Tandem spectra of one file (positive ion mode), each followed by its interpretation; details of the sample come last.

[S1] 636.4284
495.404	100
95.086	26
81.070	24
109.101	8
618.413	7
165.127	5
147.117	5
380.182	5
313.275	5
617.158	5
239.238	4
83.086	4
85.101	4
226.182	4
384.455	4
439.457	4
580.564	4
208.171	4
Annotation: Ion formula C32H63NO9P+; adduct and structure open. Class: Glycerophospholipids. Estimated probability 0.98. Retention time: 5.7 min.
Annotated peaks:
  618.413 C32H61NO8P+ loss of H2O
  495.404 C30H55O5+ loss of C2H8NO4P
  380.182 C16H31NO7P+
  313.275 C19H37O3+
  239.238 C16H31O+
  165.127 C11H17O+
  147.117 C11H15+
  109.101 C8H13+
  95.086 C7H11+
  85.101 C6H13+
  83.086 C6H11+
  81.070 C6H9+

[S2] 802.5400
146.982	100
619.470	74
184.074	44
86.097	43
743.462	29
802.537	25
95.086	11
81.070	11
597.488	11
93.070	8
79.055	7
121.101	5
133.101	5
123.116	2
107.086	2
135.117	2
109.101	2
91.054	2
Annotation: C44H78NNaO8P+; most likely C44H78NO8P as [M+Na]+. No structure assigned. Class: Glycerophospholipids. Estimated probability 0.92. Retention time: 5.4 min.
Annotated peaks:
  802.537 precursor
  743.462 C41H69NaO8P+ loss of C3H9N
  146.982 C2H5NaO4P+
  133.101 C10H13+
  95.086 C7H11+
  93.070 C7H9+
  86.097 C5H12N+
  81.070 C6H9+
  79.055 C6H7+

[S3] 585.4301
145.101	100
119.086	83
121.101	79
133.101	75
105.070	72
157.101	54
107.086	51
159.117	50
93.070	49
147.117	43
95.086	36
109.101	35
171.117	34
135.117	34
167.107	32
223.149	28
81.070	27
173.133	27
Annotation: Formula C40H56O3, ion [M+H]+. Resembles Antheraxanthin (CC(C=CC=C(C)C=CC1=C(C)CC(O)CC1(C)C)=CC=CC=C(C)C=CC=C(C)C=CC12OC1(C)CC(O)CC2(C)C) but not peak for peak; possibly an isomer. (Lipids and lipid-like molecules > Prenol lipids). Retention time: 6.0 min.
Annotated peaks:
  223.149 C17H19+
  173.133 C13H17+
  171.117 C13H15+
  159.117 C12H15+
  157.101 C12H13+
  147.117 C11H15+
  145.101 C11H13+
  135.117 C10H15+
  133.101 C10H13+
  119.086 C9H11+
  109.101 C8H13+
  107.086 C8H11+
  105.070 C8H9+
  95.086 C7H11+
  93.070 C7H9+

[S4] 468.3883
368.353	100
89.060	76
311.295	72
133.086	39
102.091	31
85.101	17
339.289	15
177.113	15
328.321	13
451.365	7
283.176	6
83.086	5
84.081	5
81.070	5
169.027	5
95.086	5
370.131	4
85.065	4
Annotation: Ion formula C24H54NO7+; adduct and structure open. Class: Organooxygen compounds. Estimated probability 0.98. Retention time: 5.5 min.
Annotated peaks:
  451.365 C24H51O7+ loss of NH3
  368.353 C23H46NO2+ loss of CH8O5
  339.289 C21H39O3+ loss of C3H15NO4
  283.176 C12H27O7+ loss of C12H27N
  95.086 C7H11+
  85.101 C6H13+
  83.086 C6H11+
  81.070 C6H9+

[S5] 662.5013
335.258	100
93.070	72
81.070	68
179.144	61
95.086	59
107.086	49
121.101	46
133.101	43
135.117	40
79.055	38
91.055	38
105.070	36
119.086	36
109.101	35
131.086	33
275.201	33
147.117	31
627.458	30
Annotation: C39H68NO7+; most likely C39H64O7 as [M+NH4]+. No structure assigned. Estimated probability 0.95. Retention time: 5.8 min.
Annotated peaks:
  335.258 C21H35O3+
  275.201 C18H27O2+
  179.144 C12H19O+
  147.117 C11H15+
  135.117 C10H15+
  133.101 C10H13+
  131.086 C10H11+
  119.086 C9H11+
  109.101 C8H13+
  107.086 C8H11+
  105.070 C8H9+
  95.086 C7H11+
  93.070 C7H9+
  91.055 C7H7+
  81.070 C6H9+
  79.055 C6H7+

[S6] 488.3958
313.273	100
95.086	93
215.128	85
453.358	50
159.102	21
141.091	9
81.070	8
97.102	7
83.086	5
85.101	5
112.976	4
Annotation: Ion formula C27H54NO6+; adduct and structure open. Class: Glycerolipids. Estimated probability 0.99. Retention time: 5.9 min.
Annotated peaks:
  453.358 C27H49O5+ loss of H2O + NH3
  313.273 C19H37O3+ loss of C8H17NO3
  215.128 C11H19O4+
  159.102 C8H15O3+
  141.091 C8H13O2+
  97.102 C7H13+
  95.086 C7H11+
  85.101 C6H13+
  83.086 C6H11+
  81.070 C6H9+

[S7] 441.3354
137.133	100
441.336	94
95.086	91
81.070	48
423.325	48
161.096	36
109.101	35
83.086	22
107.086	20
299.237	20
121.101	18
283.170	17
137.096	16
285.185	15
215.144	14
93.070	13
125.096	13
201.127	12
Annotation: Tentative composition C29H45O3+. Another ion of the same compound would help confirm this. Estimated probability 0.86. Retention time: 5.5 min.
Annotated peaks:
  441.336 precursor
  423.325 C29H43O2+ loss of H2O
  299.237 C21H31O+ loss of C8H14O2
  285.185 C19H25O2+ loss of C10H20O
  283.170 C19H23O2+ loss of C10H22O
  215.144 C15H19O+
  201.127 C14H17O+
  161.096 C11H13O+
  137.133 C10H17+
  137.096 C9H13O+
  125.096 C8H13O+
  109.101 C8H13+
  107.086 C8H11+
  95.086 C7H11+
  93.070 C7H9+
  83.086 C6H11+
  81.070 C6H9+

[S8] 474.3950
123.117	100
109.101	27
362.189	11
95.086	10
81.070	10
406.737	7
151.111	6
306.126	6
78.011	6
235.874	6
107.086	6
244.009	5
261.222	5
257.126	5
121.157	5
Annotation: Ion formula C30H52NO3+; adduct and structure open. Estimated probability 0.98. Retention time: 5.7 min.
Annotated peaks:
  261.222 C18H29O+
  151.111 C10H15O+
  123.117 C9H15+
  109.101 C8H13+
  107.086 C8H11+
  95.086 C7H11+
  81.070 C6H9+

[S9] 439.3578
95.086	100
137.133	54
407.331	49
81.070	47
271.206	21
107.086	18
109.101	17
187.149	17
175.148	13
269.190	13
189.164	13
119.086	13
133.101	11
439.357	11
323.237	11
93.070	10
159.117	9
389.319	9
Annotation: Ion formula C30H47O2+; adduct and structure open. Estimated probability 0.99. Retention time: 5.7 min.
Annotated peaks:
  439.357 precursor
  407.331 C29H43O+ loss of CH4O
  389.319 C29H41+ loss of CH6O2
  323.237 C23H31O+ loss of C7H16O
  271.206 C19H27O+ loss of C11H20O
  269.190 C19H25O+ loss of C11H22O
  189.164 C14H21+
  187.149 C14H19+
  175.148 C13H19+
  159.117 C12H15+
  137.133 C10H17+
  133.101 C10H13+
  119.086 C9H11+
  109.101 C8H13+
  107.086 C8H11+
  95.086 C7H11+
  93.070 C7H9+
  81.070 C6H9+

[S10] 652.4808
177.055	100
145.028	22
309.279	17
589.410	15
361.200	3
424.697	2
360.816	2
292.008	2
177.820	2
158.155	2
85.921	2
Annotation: C37H66NO8+; most likely C37H62O8 as [M+NH4]+. No structure assigned. Estimated probability 0.95. Retention time: 5.8 min.
Annotated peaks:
  589.410 C35H57O7+ loss of C2H9NO
  309.279 C20H37O2+
  177.055 C10H9O3+
  145.028 C9H5O2+
Ranked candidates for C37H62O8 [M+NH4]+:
  0.48 COc1cc(C=CC(=O)OCCCCCCCCCCCCCCCCCCCCCCCC(=O)OCC(O)CO)ccc1O
  0.52 none of these

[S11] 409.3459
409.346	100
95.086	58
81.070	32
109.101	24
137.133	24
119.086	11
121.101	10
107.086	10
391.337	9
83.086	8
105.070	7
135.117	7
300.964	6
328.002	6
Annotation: Tentative composition C29H45O+. Another ion of the same compound would help confirm this. Estimated probability 0.65. Retention time: 5.9 min.
Annotated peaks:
  409.346 precursor
  391.337 C29H43+ loss of H2O
  137.133 C10H17+
  135.117 C10H15+
  119.086 C9H11+
  109.101 C8H13+
  107.086 C8H11+
  105.070 C8H9+
  95.086 C7H11+
  83.086 C6H11+
  81.070 C6H9+

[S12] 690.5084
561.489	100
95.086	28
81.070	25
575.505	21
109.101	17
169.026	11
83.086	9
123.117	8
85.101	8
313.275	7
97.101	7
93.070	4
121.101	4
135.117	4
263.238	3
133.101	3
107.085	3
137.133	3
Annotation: Ion formula C37H73NO8P+; adduct and structure open. Class: Glycerophospholipids. Estimated probability 0.99. Retention time: 5.7 min.
Annotated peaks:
  561.489 C36H65O4+ loss of CH8NO4P
  313.275 C19H37O3+
  169.026 C4H10O5P+
  123.117 C9H15+
  109.101 C8H13+
  97.101 C7H13+
  95.086 C7H11+
  93.070 C7H9+
  85.101 C6H13+
  83.086 C6H11+
  81.070 C6H9+

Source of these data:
Sample origin: Cucumis melo
MS platform: Q Exactive
Sample metadata: time: 5 days; treatment: uninoculated control; material: root, start section
Data set: bacterized roots
